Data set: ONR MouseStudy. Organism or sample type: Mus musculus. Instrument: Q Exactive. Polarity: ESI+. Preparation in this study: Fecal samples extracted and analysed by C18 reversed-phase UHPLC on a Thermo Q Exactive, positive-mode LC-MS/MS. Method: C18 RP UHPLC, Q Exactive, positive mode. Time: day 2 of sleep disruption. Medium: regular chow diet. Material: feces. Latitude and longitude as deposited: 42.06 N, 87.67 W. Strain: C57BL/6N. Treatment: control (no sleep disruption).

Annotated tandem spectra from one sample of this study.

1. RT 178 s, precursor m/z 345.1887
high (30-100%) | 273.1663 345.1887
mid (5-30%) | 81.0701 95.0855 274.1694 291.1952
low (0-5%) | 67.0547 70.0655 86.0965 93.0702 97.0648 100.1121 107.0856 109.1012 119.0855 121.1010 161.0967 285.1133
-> Ion C15H30NaO7+, likely [M+Na]+ of C15H30O7; structure open. Class: Organooxygen compounds. This ion alone may not settle the call. (p = 0.91)

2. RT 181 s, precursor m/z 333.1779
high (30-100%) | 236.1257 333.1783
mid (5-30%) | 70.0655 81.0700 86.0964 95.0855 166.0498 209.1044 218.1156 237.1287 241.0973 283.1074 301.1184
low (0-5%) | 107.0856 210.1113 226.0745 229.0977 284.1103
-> Ion C16H26N2NaO4+, likely [M+Na]+ of C16H26N2O4; structure open. (p = 0.99)

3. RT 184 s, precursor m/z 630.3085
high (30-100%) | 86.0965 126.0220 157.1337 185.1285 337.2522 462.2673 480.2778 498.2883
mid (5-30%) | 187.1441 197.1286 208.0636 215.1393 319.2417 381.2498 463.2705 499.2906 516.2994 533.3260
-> Composition C26H52N3O10S2+; not identified further. This ion alone may not settle the call. (p = 0.94)

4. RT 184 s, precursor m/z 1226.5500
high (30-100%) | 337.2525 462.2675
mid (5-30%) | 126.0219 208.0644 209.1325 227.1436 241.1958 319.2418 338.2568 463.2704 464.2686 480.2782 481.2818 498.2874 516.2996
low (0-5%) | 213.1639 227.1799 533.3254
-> No confident match or formula.

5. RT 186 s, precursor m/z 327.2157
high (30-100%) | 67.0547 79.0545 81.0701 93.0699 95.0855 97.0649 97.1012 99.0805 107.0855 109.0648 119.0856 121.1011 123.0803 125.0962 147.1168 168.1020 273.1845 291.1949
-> Level 4: C18H31O5+.

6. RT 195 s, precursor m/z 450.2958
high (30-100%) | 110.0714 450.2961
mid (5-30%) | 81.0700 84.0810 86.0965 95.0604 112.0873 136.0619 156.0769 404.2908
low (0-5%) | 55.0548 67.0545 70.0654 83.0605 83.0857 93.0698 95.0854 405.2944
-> Ion C24H40N3O5+, likely [M+H]+ of C24H39N3O5; structure open. Class: Carboxylic acids and derivatives. (p = 0.74)

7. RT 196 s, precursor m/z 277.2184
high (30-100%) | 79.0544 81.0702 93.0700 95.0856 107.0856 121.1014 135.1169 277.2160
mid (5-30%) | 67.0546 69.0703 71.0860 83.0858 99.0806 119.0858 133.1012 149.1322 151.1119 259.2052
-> [M+H]+ of FA 18:4, C18H28O2; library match, given at the level the spectrum supports. (fatty acid)

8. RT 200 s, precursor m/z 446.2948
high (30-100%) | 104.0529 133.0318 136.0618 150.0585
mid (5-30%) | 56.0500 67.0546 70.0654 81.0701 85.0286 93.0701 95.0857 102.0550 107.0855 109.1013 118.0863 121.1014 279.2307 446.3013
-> Ion C23H44NO5S+, likely [M+H]+ of C23H43NO5S; structure open. Class: Carboxylic acids and derivatives. (p = 0.91)

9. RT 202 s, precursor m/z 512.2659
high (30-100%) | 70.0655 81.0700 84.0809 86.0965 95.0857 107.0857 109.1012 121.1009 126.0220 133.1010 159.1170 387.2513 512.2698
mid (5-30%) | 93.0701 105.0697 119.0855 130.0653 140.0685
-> Composition C26H42NO7S+; not identified further. (p = 0.92)

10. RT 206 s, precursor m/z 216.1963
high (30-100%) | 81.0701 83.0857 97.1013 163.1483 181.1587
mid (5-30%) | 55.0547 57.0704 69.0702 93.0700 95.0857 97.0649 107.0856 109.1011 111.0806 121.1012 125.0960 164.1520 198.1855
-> Composition C12H26NO2+; not identified further. (p = 1.00)

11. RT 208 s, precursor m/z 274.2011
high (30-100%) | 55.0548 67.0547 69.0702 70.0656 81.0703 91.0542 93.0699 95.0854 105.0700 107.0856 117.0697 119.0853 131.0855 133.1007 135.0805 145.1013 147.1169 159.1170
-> Composition C14H28NO4+; not identified further. (p = 0.99)

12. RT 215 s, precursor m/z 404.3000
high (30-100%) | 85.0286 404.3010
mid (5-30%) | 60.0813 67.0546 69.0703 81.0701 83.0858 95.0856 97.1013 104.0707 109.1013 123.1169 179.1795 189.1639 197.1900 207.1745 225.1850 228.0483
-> Lipid: CAR 14:0;O2 (C21H41NO6, [M+H]+).

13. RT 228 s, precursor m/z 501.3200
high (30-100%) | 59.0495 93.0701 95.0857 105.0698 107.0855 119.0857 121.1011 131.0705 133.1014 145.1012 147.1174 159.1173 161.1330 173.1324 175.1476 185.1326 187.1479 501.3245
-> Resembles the [M+H-H2O]+ spectrum of 9-acetyl-17-hydroxy-10,14-dimethyl-20-oxahexacyclo[11.9.0.0<2,10>.0<4,9>.0<14, 19>.0<19,21>]docosane (CC(=O)C12CCCCC1CC1C3CC4OC45CC(O)CCC5(C)C3CCC12C, m/z 369.2788); the precursor differs by +C5H8O4. That gives C30H45O6+. Treat the relationship as a lead only.

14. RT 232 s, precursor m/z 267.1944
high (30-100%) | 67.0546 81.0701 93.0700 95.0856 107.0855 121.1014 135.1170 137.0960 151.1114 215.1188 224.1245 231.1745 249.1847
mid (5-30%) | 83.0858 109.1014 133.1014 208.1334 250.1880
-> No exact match. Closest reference: FA 18:2;O3 ([M+H-2H2O]+ 293.2111), shifted by -26.0157 (-C2H2). That gives C16H27O3+. Treat the relationship as a lead only.

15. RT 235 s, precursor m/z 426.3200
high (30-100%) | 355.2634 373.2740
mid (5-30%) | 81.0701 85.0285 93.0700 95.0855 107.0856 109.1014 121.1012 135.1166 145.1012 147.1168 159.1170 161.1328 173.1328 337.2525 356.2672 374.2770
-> Composition C24H44NO5+; not identified further. Class: Steroids and steroid derivatives. (p = 1.00)

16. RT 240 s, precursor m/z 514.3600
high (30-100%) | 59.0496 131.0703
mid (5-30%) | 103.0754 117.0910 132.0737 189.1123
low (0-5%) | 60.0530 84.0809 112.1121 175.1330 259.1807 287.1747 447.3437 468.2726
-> Ion C24H52NO10+, likely [M+NH4]+ of C24H48O10; structure open. (p = 0.97).
Possible structures for C24H48O10 [M+NH4]+ (probability): 0.16 CC(O)COC(C)COC(C)COC(C)COC(C)COC(C)COC(C)COC(C)C(=O)O (in silico); 0.08 CC(O)COC(C)COC(C)COC(C)C(=O)OC(C)COC(C)COC(C)COC(C)CO; 0.04 CC(O)COC(C)COC(C)COC(C)COC(C)COC(C)COC(C)COCCC(=O)O; 0.72 other

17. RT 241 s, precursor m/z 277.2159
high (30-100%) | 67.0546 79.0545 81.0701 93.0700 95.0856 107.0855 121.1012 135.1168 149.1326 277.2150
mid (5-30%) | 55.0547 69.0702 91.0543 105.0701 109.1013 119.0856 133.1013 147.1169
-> Lipid FA 18:3;O (C18H30O3, [M+H-H2O]+), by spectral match. The places of the oxygens and of any double bond are not determined. Belongs to fatty acid.

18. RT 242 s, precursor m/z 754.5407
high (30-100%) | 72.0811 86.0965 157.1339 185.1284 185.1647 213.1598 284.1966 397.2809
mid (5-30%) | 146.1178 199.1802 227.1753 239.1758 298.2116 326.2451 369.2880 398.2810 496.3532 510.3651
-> Ion C38H72N7O8+, likely [M+H]+ of C38H71N7O8; structure open. (p = 0.97)

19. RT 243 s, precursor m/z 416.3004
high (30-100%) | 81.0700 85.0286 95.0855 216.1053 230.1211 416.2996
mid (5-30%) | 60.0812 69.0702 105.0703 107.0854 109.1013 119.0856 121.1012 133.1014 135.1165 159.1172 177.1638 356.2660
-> Fragments are those of a acylcarnitine. Mass fits CAR 15:1;O2, C22H41NO6, as [M+H]+.

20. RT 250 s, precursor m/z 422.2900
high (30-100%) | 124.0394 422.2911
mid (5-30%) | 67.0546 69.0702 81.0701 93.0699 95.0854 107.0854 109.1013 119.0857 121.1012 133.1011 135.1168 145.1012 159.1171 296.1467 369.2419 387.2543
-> Composition C24H40NO5+; not identified further. (p = 0.92)

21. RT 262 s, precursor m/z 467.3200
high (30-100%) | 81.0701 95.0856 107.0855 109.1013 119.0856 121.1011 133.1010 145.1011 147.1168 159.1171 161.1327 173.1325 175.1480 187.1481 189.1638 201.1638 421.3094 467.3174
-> Composition C30H43O4+; not identified further. Class: Prenol lipids. (p = 1.00)

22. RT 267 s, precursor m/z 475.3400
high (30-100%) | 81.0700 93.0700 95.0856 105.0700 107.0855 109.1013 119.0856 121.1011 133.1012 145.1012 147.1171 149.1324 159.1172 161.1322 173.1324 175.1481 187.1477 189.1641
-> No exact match. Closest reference: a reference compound, CC(C(O)C=CC(C)(C)O)C1CCC2(C)C3C(=O)C=C4C(CCC(O)C4(C)C)C3(C)CCC12C ([M+H]+ 473.3625), shifted by +1.9793 (+O -CH2). Likely C29H46O5, observed as [M+H]+. Treat the relationship as a lead only.

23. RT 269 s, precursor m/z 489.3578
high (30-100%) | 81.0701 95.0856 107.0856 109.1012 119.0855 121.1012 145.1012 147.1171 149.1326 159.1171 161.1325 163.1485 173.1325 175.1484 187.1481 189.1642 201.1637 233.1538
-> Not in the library, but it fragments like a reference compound (CC(C(O)C=CC(C)(C)O)C1CCC2(C)C3C(=O)C=C4C(CCC(O)C4(C)C)C3(C)CCC12C) offset by +15.9949 = +O. Formula C30H48O5, [M+H]+. Probably an extra oxygen (hydroxylated or oxidized form); the site is not known. The scaffold is a hypothesis.

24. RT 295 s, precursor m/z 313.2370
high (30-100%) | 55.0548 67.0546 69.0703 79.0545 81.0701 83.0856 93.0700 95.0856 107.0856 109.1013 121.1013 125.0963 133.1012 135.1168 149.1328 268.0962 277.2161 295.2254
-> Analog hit: FA 18:2;O | [M+H]+ | delta +15.9949 | +O. Likely C18H32O4, observed as [M+H]+. Likely change: an extra oxygen (hydroxylated or oxidized form). The scaffold is a hypothesis.

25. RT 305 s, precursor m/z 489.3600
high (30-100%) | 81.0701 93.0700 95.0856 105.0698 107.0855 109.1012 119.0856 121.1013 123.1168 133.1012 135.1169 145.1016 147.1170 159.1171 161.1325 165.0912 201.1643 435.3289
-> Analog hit: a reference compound | CC(=CCCC(C)C1CCC2(C)C3=CCC4C(C)(C)C(=O)CCC4(C)C3CCC12C)C(=O)O | [M+H]+ | delta +34.0055 | +H2O2. So [M+H]+ of C30H48O5. Most simply two hydroxyls across a double bond, position undetermined. The scaffold is a hypothesis.

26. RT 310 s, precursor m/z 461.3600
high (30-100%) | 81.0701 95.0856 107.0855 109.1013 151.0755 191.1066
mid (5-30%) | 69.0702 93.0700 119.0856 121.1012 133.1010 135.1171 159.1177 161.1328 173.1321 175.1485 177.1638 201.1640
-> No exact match. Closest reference: Panaxatriol, CC1(C)CCCC(C)(C2CCC3(C)C2C(O)CC2C4(C)CCC(O)C(C)(C)C4C(O)CC23C)O1 ([M+H-H2O]+ 459.3833), shifted by +1.9793 (+O -CH2). Ion formula C29H49O4+. The formula is firmer than the structure.

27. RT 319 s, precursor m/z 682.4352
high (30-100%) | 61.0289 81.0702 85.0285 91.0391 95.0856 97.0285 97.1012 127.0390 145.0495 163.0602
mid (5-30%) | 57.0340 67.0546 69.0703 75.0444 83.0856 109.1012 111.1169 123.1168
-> Ion C33H64NO13+, likely [M+NH4]+ of C33H60O13; structure open. (p = 0.91)

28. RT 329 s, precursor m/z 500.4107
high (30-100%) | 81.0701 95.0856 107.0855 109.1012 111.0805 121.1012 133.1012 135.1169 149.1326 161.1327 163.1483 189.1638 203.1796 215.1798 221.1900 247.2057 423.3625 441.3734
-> Ion formula probably C32H54NO3+. (p = 0.76)
